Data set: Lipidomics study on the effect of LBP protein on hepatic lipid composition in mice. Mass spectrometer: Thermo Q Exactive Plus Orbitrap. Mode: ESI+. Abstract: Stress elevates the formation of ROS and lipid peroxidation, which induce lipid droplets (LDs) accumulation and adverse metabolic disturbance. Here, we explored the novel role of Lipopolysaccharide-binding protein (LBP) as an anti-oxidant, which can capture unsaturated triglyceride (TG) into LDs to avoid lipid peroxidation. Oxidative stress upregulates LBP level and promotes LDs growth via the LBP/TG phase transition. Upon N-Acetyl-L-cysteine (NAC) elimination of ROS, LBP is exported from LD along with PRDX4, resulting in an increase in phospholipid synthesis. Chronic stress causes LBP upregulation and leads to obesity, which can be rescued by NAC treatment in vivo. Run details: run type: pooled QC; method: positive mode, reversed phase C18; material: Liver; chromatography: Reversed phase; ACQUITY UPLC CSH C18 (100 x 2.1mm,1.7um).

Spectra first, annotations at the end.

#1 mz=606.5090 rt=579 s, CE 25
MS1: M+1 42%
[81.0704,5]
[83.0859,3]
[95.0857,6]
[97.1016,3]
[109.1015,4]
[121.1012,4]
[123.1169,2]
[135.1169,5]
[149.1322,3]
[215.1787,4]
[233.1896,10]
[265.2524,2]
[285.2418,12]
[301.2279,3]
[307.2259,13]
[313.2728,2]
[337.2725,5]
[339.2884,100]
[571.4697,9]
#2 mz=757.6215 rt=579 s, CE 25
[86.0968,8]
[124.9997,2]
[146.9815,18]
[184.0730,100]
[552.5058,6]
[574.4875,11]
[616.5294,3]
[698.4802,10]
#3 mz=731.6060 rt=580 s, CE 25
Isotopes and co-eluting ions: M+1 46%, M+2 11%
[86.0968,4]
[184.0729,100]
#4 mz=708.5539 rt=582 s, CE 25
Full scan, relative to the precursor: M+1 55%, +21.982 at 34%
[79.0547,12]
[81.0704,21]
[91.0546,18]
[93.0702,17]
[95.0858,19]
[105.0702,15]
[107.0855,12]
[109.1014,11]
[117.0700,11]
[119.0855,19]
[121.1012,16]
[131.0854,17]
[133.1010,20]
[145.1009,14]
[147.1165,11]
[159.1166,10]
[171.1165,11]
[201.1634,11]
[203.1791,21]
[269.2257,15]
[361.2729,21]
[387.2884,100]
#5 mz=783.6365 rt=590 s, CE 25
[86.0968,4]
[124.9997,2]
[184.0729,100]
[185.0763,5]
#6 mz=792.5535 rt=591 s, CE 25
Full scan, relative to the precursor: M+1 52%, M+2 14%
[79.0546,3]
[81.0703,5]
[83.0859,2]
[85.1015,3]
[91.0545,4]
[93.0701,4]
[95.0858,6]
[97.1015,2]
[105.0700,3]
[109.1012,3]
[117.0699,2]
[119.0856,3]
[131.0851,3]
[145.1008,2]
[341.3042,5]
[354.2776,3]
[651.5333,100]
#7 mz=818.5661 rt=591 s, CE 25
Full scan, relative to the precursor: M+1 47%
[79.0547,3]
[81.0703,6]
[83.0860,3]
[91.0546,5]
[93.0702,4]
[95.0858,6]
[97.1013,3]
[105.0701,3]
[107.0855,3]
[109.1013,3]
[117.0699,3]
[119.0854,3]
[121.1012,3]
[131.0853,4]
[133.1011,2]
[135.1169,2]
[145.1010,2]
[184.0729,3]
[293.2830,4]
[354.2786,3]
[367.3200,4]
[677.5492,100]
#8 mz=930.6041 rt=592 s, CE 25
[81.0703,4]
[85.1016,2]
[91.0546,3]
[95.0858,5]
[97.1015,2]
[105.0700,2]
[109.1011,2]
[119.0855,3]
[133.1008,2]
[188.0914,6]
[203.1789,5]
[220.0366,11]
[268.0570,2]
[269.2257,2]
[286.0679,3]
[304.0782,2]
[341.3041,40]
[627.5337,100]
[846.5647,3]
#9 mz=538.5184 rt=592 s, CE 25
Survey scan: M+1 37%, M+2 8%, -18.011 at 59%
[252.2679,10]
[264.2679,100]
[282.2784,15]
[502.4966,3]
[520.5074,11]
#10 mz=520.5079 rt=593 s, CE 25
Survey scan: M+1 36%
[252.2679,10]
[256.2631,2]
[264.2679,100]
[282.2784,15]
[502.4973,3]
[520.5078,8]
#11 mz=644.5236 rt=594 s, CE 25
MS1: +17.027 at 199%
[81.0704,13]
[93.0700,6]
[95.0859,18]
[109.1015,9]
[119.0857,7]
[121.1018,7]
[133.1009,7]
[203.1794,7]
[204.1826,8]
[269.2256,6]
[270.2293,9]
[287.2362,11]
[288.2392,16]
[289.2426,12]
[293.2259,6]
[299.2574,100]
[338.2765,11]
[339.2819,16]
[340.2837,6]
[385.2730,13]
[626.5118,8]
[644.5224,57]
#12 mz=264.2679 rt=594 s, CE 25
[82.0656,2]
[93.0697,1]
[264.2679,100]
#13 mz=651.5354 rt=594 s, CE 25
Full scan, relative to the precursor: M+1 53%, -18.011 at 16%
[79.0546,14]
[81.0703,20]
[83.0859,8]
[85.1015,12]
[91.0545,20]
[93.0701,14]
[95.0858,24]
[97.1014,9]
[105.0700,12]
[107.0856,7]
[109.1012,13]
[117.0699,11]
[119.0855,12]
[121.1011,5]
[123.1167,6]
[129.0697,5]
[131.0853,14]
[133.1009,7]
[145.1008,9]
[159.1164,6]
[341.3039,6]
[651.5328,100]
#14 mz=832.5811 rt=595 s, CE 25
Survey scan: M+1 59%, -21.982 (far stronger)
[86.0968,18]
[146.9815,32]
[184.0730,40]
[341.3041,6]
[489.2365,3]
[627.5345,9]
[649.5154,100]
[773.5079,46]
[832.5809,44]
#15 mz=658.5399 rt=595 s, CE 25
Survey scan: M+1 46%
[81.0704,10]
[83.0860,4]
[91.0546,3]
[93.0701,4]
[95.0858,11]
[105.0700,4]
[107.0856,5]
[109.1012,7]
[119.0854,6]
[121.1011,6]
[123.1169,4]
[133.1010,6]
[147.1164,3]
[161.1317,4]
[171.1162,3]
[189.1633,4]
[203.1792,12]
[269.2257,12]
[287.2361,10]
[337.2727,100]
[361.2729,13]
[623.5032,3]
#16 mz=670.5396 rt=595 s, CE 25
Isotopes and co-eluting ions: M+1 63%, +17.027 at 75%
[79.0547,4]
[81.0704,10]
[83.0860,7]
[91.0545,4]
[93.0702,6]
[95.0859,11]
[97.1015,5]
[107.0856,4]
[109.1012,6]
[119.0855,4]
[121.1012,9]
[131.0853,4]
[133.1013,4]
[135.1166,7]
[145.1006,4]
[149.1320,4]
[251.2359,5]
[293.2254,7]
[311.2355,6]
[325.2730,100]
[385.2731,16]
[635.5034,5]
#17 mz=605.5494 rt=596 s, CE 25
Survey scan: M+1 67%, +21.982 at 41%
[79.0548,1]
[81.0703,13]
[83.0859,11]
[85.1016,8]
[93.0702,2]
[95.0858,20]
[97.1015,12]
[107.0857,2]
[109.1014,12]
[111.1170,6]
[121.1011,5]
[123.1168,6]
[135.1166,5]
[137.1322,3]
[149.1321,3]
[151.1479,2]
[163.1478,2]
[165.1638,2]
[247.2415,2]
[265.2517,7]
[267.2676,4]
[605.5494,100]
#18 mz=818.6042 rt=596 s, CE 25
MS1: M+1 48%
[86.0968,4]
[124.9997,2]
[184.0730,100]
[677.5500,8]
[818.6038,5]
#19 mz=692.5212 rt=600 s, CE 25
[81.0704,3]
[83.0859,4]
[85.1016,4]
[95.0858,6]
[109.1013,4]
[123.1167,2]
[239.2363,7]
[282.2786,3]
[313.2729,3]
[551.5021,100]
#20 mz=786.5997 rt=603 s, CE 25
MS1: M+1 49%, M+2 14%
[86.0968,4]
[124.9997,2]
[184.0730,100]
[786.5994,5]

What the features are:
1 (606.5090): Fragments are those of a diacylglycerol. Mass fits DG 16:3_18:1, C37H64O5, as [M+NH4]+.
Fragment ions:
- 285.2418 = C17H33O3+
- 233.1896 = C16H25O+
- 135.1169 = C10H15+
- 121.1012 = C9H13+
- 95.0857 = C7H11+
- 81.0704 = C6H9+
2 (757.6215): Lipid SM 38:2;O2 (C43H85N2O6P, [M+H]+); chains and positions are not fixed.
Fragment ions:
- 184.0730 = C5H15NO4P+
- 86.0968 = C5H12N+
3 (731.6060): Ion formula C41H84N2O6P+; adduct and structure open. Class: Sphingolipids. Confidence 1.00.
Fragment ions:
- 184.0729 = C5H15NO4P+
4 (708.5539): diacylglycerol; DG 20:4_22:5; C45H70O5; [M+NH4]+. Double-bond positions are not determined.
Fragment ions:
- 361.2729 = C23H37O3+
- 203.1791 = C15H23+
- 201.1634 = C15H21+
- 171.1165 = C13H15+
- 159.1166 = C12H15+
- 147.1165 = C11H15+
- 145.1009 = C11H13+
- 133.1010 = C10H13+
- 131.0854 = C10H11+
- 121.1012 = C9H13+
- 119.0855 = C9H11+
- 117.0700 = C9H9+
- 109.1014 = C8H13+
- 107.0855 = C8H11+
- 105.0702 = C8H9+
- 95.0858 = C7H11+
- 93.0702 = C7H9+
- 91.0546 = C7H7+
- 81.0704 = C6H9+
- 79.0547 = C6H7+
5 (783.6365): Likely formula C45H87N2O6P ([M+H]+, ion C45H88N2O6P+). Confidence 0.97.
Fragment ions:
- 184.0729 = C5H15NO4P+
- 86.0968 = C5H12N+
6 (792.5535): Fragments are those of a phosphatidylethanolamine. Mass fits PE 40:6, C45H78NO8P, as [M+H]+.
Fragment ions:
- 95.0858 = C7H11+
- 91.0545 = C7H7+
- 81.0703 = C6H9+
7 (818.5661): Lipid: PE 42:7 (C47H80NO8P, [M+H]+).
Fragment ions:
- 367.3200 = C23H43O3+
- 131.0853 = C10H11+
- 95.0858 = C7H11+
- 91.0546 = C7H7+
- 81.0703 = C6H9+
8 (930.6041): Likely formula C49H88NO13P ([M+H]+, ion C49H89NO13P+). Class: Glycerophospholipids. Confidence 0.97.
Candidates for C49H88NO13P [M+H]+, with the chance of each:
- CCCCCC=CCC=CCC=CCC=CCCCC(=O)OC(COC(=O)CCCCCCCCCCCCCCCCC)COP(=O)(O)OCCNCC1(O)OCC(O)C(O)C1O 48%
- something else 52%
Fragment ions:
- 627.5337 = C41H71O4+
- 220.0366 = C7H11NO5P+
- 188.0914 = C8H14NO4+
- 95.0858 = C7H11+
9 (538.5184): Cer 18:1;O2/16:0, C34H67NO3, [M+H]+; ceramide by its class-specific fragments. Double-bond positions are not determined.
10 (520.5079): Fragments are those of a ceramide. Mass fits Cer 18:1;O2/16:0, C34H67NO3, as [M+H-H2O]+.
11 (644.5236): Lipid: DG 15:0_22:6 (C40H66O5, [M+NH4]+). Chain lengths come from the fragments; sn-positions and double-bond positions are open.
Fragment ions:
- 644.5224 = C40H70NO5+ precursor
- 385.2730 = C25H37O3+
- 299.2574 = C18H35O3+
- 293.2259 = C22H29+
- 203.1794 = C15H23+
- 133.1009 = C10H13+
- 121.1018 = C9H13+
- 119.0857 = C9H11+
- 109.1015 = C8H13+
- 95.0859 = C7H11+
- 93.0700 = C7H9+
- 81.0704 = C6H9+
12 (264.2679): Ion formula C18H34N+; adduct and structure open. May be an in-source fragment. Confidence 0.98.
Fragment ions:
- 264.2679 = C18H34N+ precursor
- 93.0697 = C7H9+
- 82.0656 = C5H8N+
13 (651.5354): Likely formula C43H72O5 ([M+H-H2O]+, ion C43H71O4+). Class: Glycerolipids. Confidence 0.93.
Fragment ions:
- 651.5328 = C43H71O4+ precursor
- 159.1164 = C12H15+
- 145.1008 = C11H13+
- 133.1009 = C10H13+
- 131.0853 = C10H11+
- 129.0697 = C10H9+
- 123.1167 = C9H15+
- 121.1011 = C9H13+
- 119.0855 = C9H11+
- 117.0699 = C9H9+
- 109.1012 = C8H13+
- 107.0856 = C8H11+
- 105.0700 = C8H9+
- 97.1014 = C7H13+
- 95.0858 = C7H11+
- 93.0701 = C7H9+
- 91.0545 = C7H7+
- 85.1015 = C6H13+
- 83.0859 = C6H11+
- 81.0703 = C6H9+
- 79.0546 = C6H7+
14 (832.5811): Likely formula C46H84NO8P ([M+Na]+, ion C46H84NNaO8P+). Class: Glycerophospholipids.
Fragment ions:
- 832.5809 = C46H84NNaO8P+ precursor
- 773.5079 = C43H75NaO8P+
- 146.9815 = C2H5NaO4P+
- 86.0968 = C5H12N+
15 (658.5399): Lipid: DG 18:2_20:4 (C41H68O5, [M+NH4]+). Chain lengths come from the fragments; sn-positions and double-bond positions are open.
Fragment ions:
- 203.1792 = C15H23+
- 133.1010 = C10H13+
- 121.1011 = C9H13+
- 119.0854 = C9H11+
- 109.1012 = C8H13+
- 107.0856 = C8H11+
- 105.0700 = C8H9+
- 95.0858 = C7H11+
- 93.0701 = C7H9+
- 81.0704 = C6H9+
16 (670.5396): diacylglycerol; DG 17:1_22:6; C42H68O5; [M+NH4]+. Double-bond positions are not determined.
Fragment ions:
- 635.5034 = C42H67O4+
- 385.2731 = C25H37O3+
- 325.2730 = C20H37O3+
- 135.1166 = C10H15+
- 133.1013 = C10H13+
- 131.0853 = C10H11+
- 121.1012 = C9H13+
- 119.0855 = C9H11+
- 109.1012 = C8H13+
- 97.1015 = C7H13+
- 95.0859 = C7H11+
- 93.0702 = C7H9+
- 91.0545 = C7H7+
- 83.0860 = C6H11+
- 81.0704 = C6H9+
- 79.0547 = C6H7+
17 (605.5494): Ion formula C39H73O4+; adduct and structure open. Confidence 1.00.
Fragment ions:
- 605.5494 = C39H73O4+ precursor
- 267.2676 = C18H35O+
- 247.2415 = C18H31+
- 165.1638 = C12H21+
- 163.1478 = C12H19+
- 151.1479 = C11H19+
- 149.1321 = C11H17+
- 137.1322 = C10H17+
- 135.1166 = C10H15+
- 123.1168 = C9H15+
- 121.1011 = C9H13+
- 111.1170 = C8H15+
- 109.1014 = C8H13+
- 107.0857 = C8H11+
- 97.1015 = C7H13+
- 95.0858 = C7H11+
- 93.0702 = C7H9+
- 85.1016 = C6H13+
- 83.0859 = C6H11+
- 81.0703 = C6H9+
- 79.0548 = C6H7+
18 (818.6042): [M+H]+ of PC O-40:7, C48H84NO7P (rule-based lipid annotation). Only the total of carbons and double bonds is known.
Fragment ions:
- 818.6038 = C48H85NO7P+ precursor
- 184.0730 = C5H15NO4P+
- 86.0968 = C5H12N+
19 (692.5212): Level 3: PE 32:0 | C37H74NO8P | [M+H]+.
Fragment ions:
- 95.0858 = C7H11+
20 (786.5997): Ion formula C44H85NO8P+; adduct and structure open. Confidence 1.00.
Fragment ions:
- 786.5994 = C44H85NO8P+ precursor
- 184.0730 = C5H15NO4P+
- 86.0968 = C5H12N+
